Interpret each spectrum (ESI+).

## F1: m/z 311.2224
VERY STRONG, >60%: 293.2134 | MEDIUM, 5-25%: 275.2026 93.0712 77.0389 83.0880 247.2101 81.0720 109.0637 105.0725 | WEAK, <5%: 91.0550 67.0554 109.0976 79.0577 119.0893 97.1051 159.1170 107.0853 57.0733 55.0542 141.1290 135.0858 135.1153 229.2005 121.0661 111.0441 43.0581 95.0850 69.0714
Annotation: Ion formula C18H31O4+; adduct and structure open. Elutes at 6.5 min.
Assigned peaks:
67.0554 = C5H7+
77.0389 = C6H5+
91.0550 = C7H7+
93.0712 = C7H9+
107.0853 = C8H11+
109.0637 = C7H9O+
159.1170 = C12H15+
275.2026 = C18H27O2+ loss of 2 H2O
293.2134 = C18H29O3+ loss of H2O

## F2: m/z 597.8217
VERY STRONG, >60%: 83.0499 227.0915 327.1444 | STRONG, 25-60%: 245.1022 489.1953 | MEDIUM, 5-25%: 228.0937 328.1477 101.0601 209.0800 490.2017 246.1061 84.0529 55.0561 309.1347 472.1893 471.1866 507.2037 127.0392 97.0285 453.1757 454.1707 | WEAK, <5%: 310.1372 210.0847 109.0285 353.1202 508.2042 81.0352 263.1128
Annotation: Unassigned. Elutes at 6.5 min.

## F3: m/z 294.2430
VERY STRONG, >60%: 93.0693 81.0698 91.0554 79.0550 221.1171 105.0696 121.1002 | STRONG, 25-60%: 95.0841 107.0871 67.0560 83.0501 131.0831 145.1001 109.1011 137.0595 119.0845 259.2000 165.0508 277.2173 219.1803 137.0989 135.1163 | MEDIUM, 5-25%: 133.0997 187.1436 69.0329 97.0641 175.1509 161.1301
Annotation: Ion formula C18H32NO2+; adduct and structure open. Elutes at 6.3 min.
Assigned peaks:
67.0560 = C5H7+
69.0329 = C4H5O+
79.0550 = C6H7+
81.0698 = C6H9+
83.0501 = C5H7O+
91.0554 = C7H7+
93.0693 = C7H9+
95.0841 = C7H11+
97.0641 = C6H9O+
105.0696 = C8H9+
107.0871 = C8H11+
109.1011 = C8H13+
119.0845 = C9H11+
121.1002 = C9H13+
133.0997 = C10H13+
135.1163 = C10H15+
137.0595 = C8H9O2+
145.1001 = C11H13+
277.2173 = C18H29O2+ loss of NH3

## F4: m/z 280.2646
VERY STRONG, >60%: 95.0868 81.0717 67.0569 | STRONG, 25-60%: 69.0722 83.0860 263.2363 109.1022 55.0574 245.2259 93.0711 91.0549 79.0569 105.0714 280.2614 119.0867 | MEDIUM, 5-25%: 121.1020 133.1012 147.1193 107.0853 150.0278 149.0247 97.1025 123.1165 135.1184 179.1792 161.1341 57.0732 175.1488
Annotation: Ion formula C18H34NO+; adduct and structure open. Elutes at 6.7 min.
Assigned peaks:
83.0860 = C6H11+
91.0549 = C7H7+
93.0711 = C7H9+
95.0868 = C7H11+
97.1025 = C7H13+
105.0714 = C8H9+
107.0853 = C8H11+
109.1022 = C8H13+
119.0867 = C9H11+
121.1020 = C9H13+
123.1165 = C9H15+
133.1012 = C10H13+
135.1184 = C10H15+
179.1792 = C13H23+
245.2259 = C18H29+ loss of H2O + NH3
263.2363 = C18H31O+ loss of NH3
280.2614 = precursor

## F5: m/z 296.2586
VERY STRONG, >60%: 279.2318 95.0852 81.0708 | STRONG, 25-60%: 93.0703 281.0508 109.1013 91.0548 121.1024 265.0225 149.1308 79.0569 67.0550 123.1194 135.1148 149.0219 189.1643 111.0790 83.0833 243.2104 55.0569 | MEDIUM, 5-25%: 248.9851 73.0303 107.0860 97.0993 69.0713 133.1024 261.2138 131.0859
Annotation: Ion formula C18H34NO2+; adduct and structure open. Elutes at 6.6 min.
Assigned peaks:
67.0550 = C5H7+
69.0713 = C5H9+
81.0708 = C6H9+
91.0548 = C7H7+
93.0703 = C7H9+
95.0852 = C7H11+
107.0860 = C8H11+
109.1013 = C8H13+
111.0790 = C7H11O+
121.1024 = C9H13+
131.0859 = C10H11+
133.1024 = C10H13+
243.2104 = C18H27+ loss of 2 H2O + NH3
279.2318 = C18H31O2+ loss of NH3

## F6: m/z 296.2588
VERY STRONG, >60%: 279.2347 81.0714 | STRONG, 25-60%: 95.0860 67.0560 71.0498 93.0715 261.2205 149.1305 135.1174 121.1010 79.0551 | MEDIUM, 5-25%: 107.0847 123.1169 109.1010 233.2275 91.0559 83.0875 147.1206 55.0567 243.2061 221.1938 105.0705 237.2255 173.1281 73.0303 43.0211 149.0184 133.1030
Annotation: Ion formula C18H34NO2+; adduct and structure open. Elutes at 6.6 min.
Assigned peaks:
67.0560 = C5H7+
71.0498 = C4H7O+
79.0551 = C6H7+
81.0714 = C6H9+
91.0559 = C7H7+
93.0715 = C7H9+
95.0860 = C7H11+
105.0705 = C8H9+
107.0847 = C8H11+
109.1010 = C8H13+
121.1010 = C9H13+
123.1169 = C9H15+
135.1174 = C10H15+
233.2275 = C17H29+ loss of CH5NO2
261.2205 = C18H29O+ loss of H2O + NH3
279.2347 = C18H31O2+ loss of NH3

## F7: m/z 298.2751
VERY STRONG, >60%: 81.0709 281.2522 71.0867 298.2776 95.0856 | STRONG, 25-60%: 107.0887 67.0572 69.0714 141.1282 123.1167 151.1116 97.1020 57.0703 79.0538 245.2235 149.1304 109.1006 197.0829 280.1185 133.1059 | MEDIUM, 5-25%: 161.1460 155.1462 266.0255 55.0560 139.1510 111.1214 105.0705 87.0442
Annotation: Ion formula C18H36NO2+; adduct and structure open. Elutes at 6.5 min.
Assigned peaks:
55.0560 = C4H7+
57.0703 = C4H9+
69.0714 = C5H9+
71.0867 = C5H11+
79.0538 = C6H7+
81.0709 = C6H9+
87.0442 = C4H7O2+
95.0856 = C7H11+
97.1020 = C7H13+
105.0705 = C8H9+
109.1006 = C8H13+
123.1167 = C9H15+
141.1282 = C9H17O+
151.1116 = C10H15O+
298.2776 = precursor

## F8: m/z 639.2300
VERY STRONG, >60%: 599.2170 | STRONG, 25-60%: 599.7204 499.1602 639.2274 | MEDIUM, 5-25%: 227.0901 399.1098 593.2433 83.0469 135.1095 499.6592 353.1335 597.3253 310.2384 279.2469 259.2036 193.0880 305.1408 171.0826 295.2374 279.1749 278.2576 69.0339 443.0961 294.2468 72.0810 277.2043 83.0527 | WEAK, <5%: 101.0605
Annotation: No annotation. Elutes at 6.5 min.

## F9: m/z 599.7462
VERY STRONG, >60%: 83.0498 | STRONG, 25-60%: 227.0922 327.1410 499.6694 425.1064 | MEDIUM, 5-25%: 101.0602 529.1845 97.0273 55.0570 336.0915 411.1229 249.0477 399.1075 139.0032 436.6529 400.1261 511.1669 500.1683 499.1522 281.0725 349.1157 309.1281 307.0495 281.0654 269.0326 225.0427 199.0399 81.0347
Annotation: Unassigned. Elutes at 6.5 min.

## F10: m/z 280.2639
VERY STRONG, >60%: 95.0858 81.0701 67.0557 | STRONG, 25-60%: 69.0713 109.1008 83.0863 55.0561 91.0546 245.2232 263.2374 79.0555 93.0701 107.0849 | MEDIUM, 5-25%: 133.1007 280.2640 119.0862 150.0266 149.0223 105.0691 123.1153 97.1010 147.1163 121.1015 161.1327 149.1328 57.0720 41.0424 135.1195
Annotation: Ion formula C18H34NO+; adduct and structure open. Likely class: Fatty Acyls. Elutes at 6.6 min.
Assigned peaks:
67.0557 = C5H7+
69.0713 = C5H9+
79.0555 = C6H7+
81.0701 = C6H9+
83.0863 = C6H11+
91.0546 = C7H7+
93.0701 = C7H9+
95.0858 = C7H11+
97.1010 = C7H13+
105.0691 = C8H9+
107.0849 = C8H11+
109.1008 = C8H13+
119.0862 = C9H11+
121.1015 = C9H13+
123.1153 = C9H15+
133.1007 = C10H13+
147.1163 = C11H15+
149.1328 = C11H17+
263.2374 = C18H31O+ loss of NH3
280.2640 = precursor

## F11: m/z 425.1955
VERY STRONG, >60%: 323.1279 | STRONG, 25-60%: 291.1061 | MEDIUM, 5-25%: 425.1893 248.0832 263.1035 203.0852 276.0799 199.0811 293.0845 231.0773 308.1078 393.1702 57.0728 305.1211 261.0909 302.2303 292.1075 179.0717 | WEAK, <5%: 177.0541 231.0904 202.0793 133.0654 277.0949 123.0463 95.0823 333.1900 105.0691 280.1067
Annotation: Ion formula C25H29O6+; adduct and structure open. Elutes at 6.6 min.
Assigned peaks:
177.0541 = C10H9O3+
179.0717 = C10H11O3+
203.0852 = C16H11+
261.0909 = C18H13O2+
323.1279 = C20H19O4+
393.1702 = C24H25O5+ loss of CH4O

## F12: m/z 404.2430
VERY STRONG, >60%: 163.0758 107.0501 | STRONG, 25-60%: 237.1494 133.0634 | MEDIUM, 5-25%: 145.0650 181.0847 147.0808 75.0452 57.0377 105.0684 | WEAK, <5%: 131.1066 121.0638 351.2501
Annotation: Ion formula C23H34NO5+; adduct and structure open. Elutes at 6.4 min.
Assigned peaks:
75.0452 = C3H7O2+
105.0684 = C8H9+
107.0501 = C7H7O+
121.0638 = C8H9O+
131.1066 = C7H15O2+
133.0634 = C9H9O+
145.0650 = C10H9O+
147.0808 = C10H11O+
163.0758 = C10H11O2+
181.0847 = C10H13O3+
237.1494 = C14H21O3+

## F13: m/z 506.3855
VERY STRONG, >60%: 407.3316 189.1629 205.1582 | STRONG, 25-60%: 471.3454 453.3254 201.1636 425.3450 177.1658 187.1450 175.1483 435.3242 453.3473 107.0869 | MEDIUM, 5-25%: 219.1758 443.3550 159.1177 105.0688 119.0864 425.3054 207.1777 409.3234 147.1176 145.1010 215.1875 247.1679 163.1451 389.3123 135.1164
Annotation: Ion formula C30H52NO5+; adduct and structure open. Elutes at 6.3 min.
Assigned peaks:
105.0688 = C8H9+
107.0869 = C8H11+
119.0864 = C9H11+
135.1164 = C10H15+
145.1010 = C11H13+
147.1176 = C11H15+
159.1177 = C12H15+
175.1483 = C13H19+
177.1658 = C13H21+
189.1629 = C14H21+
201.1636 = C15H21+
205.1582 = C14H21O+
219.1758 = C15H23O+
247.1679 = C16H23O2+
407.3316 = C29H43O+ loss of CH9NO4
425.3054 = C28H41O3+ loss of C2H11NO2
425.3450 = C29H45O2+ loss of CH7NO3
435.3242 = C30H43O2+ loss of H9NO3
443.3550 = C29H47O3+ loss of CH5NO2
471.3454 = C30H47O4+ loss of H2O + NH3

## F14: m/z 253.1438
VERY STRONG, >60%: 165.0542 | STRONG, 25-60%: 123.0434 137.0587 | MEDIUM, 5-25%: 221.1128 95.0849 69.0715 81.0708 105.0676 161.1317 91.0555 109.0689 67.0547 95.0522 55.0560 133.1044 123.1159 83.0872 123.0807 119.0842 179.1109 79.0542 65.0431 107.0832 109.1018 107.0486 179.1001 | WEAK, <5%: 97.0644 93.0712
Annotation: Likely formula C14H20O4 ([M+H]+, ion C14H21O4+). Elutes at 6.6 min.
Assigned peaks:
67.0547 = C5H7+
69.0715 = C5H9+
79.0542 = C6H7+
81.0708 = C6H9+
83.0872 = C6H11+
91.0555 = C7H7+
93.0712 = C7H9+
95.0849 = C7H11+
97.0644 = C6H9O+
107.0486 = C7H7O+
109.1018 = C8H13+
119.0842 = C9H11+
123.0434 = C7H7O2+
123.0807 = C8H11O+
123.1159 = C9H15+
137.0587 = C8H9O2+
161.1317 = C12H17+ loss of C2H4O4
165.0542 = C9H9O3+ loss of C5H12O

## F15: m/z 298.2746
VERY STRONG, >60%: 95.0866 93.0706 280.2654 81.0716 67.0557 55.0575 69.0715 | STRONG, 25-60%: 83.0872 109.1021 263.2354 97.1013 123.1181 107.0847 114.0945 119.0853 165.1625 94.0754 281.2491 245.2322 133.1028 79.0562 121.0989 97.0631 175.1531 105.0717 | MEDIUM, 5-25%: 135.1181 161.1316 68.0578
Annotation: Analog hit: FA 18:2 | [M+H]+ | delta +17.0265 | +H3N. That gives C18H36NO2+. The link is tentative. Elutes at 6.7 min.
Assigned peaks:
67.0557 = C5H7+
69.0715 = C5H9+
81.0716 = C6H9+
83.0872 = C6H11+
93.0706 = C7H9+
95.0866 = C7H11+
97.1013 = C7H13+
105.0717 = C8H9+
107.0847 = C8H11+
109.1021 = C8H13+
119.0853 = C9H11+
123.1181 = C9H15+
133.1028 = C10H13+
135.1181 = C10H15+
161.1316 = C12H17+
165.1625 = C12H21+
263.2354 = C18H31O+ loss of H2O + NH3
280.2654 = C18H34NO+ loss of H2O

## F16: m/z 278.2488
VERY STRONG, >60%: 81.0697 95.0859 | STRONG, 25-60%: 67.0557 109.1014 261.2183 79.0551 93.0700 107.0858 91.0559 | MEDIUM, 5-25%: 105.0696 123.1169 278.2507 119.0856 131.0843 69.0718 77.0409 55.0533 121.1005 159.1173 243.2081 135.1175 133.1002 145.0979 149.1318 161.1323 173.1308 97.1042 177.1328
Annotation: Ion formula C18H32NO+; adduct and structure open. Elutes at 6.4 min.
Assigned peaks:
55.0533 = C4H7+
67.0557 = C5H7+
79.0551 = C6H7+
81.0697 = C6H9+
91.0559 = C7H7+
93.0700 = C7H9+
95.0859 = C7H11+
105.0696 = C8H9+
107.0858 = C8H11+
109.1014 = C8H13+
119.0856 = C9H11+
121.1005 = C9H13+
123.1169 = C9H15+
131.0843 = C10H11+
133.1002 = C10H13+
135.1175 = C10H15+
149.1318 = C11H17+
161.1323 = C12H17+
278.2507 = precursor

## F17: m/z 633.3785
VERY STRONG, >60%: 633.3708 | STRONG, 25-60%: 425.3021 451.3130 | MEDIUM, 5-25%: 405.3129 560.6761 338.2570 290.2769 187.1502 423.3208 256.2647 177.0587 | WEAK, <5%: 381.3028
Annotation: Unknown. Elutes at 6.6 min.

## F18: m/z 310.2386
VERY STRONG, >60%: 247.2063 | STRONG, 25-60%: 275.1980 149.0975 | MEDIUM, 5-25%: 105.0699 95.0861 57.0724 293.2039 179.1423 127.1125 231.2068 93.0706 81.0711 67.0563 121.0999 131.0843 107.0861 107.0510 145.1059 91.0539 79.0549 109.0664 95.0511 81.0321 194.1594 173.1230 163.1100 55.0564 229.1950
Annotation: Ion formula C18H32NO3+; adduct and structure open. Elutes at 6.3 min.
Assigned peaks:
79.0549 = C6H7+
81.0321 = C5H5O+
81.0711 = C6H9+
91.0539 = C7H7+
93.0706 = C7H9+
95.0861 = C7H11+
105.0699 = C8H9+
107.0861 = C8H11+
109.0664 = C7H9O+
121.0999 = C9H13+
127.1125 = C8H15O+
131.0843 = C10H11+
149.0975 = C10H13O+
179.1423 = C12H19O+
229.1950 = C17H25+ loss of CH7NO3
247.2063 = C17H27O+ loss of CH5NO2
275.1980 = C18H27O2+ loss of H2O + NH3

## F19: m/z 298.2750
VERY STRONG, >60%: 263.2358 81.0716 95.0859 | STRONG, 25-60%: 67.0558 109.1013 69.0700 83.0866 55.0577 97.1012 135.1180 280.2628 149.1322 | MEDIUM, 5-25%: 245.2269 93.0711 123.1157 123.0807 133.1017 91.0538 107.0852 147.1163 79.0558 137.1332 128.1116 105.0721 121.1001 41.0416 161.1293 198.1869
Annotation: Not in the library, but it fragments like FA 18:2 offset by +17.0265 = +H3N. That gives C18H36NO2+. The link is tentative. Elutes at 6.7 min.
Assigned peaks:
67.0558 = C5H7+
69.0700 = C5H9+
81.0716 = C6H9+
83.0866 = C6H11+
91.0538 = C7H7+
93.0711 = C7H9+
95.0859 = C7H11+
97.1012 = C7H13+
107.0852 = C8H11+
109.1013 = C8H13+
121.1001 = C9H13+
123.0807 = C8H11O+
123.1157 = C9H15+
133.1017 = C10H13+
135.1180 = C10H15+
137.1332 = C10H17+
147.1163 = C11H15+
149.1322 = C11H17+
245.2269 = C18H29+ loss of 2 H2O + NH3
263.2358 = C18H31O+ loss of H2O + NH3
280.2628 = C18H34NO+ loss of H2O

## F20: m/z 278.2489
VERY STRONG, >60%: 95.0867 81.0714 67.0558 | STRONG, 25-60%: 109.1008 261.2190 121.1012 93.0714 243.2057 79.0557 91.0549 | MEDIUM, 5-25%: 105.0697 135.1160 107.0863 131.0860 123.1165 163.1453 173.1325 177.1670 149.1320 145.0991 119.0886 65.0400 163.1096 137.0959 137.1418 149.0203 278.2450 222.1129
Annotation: Ion formula C18H32NO+; adduct and structure open. Elutes at 6.3 min.
Assigned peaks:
65.0400 = C5H5+
67.0558 = C5H7+
79.0557 = C6H7+
81.0714 = C6H9+
91.0549 = C7H7+
93.0714 = C7H9+
95.0867 = C7H11+
105.0697 = C8H9+
107.0863 = C8H11+
109.1008 = C8H13+
121.1012 = C9H13+
123.1165 = C9H15+
131.0860 = C10H11+
135.1160 = C10H15+
137.0959 = C9H13O+
149.1320 = C11H17+
261.2190 = C18H29O+ loss of NH3
278.2450 = precursor

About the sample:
Source given for the study: unidentified soil organisms
Acquired on: TripleTOF 5600
Study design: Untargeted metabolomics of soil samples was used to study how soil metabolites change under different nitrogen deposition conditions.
Material: soil
Method: positive mode, TripleTOF 5600
Data set: Nitrogen deposition soil samples
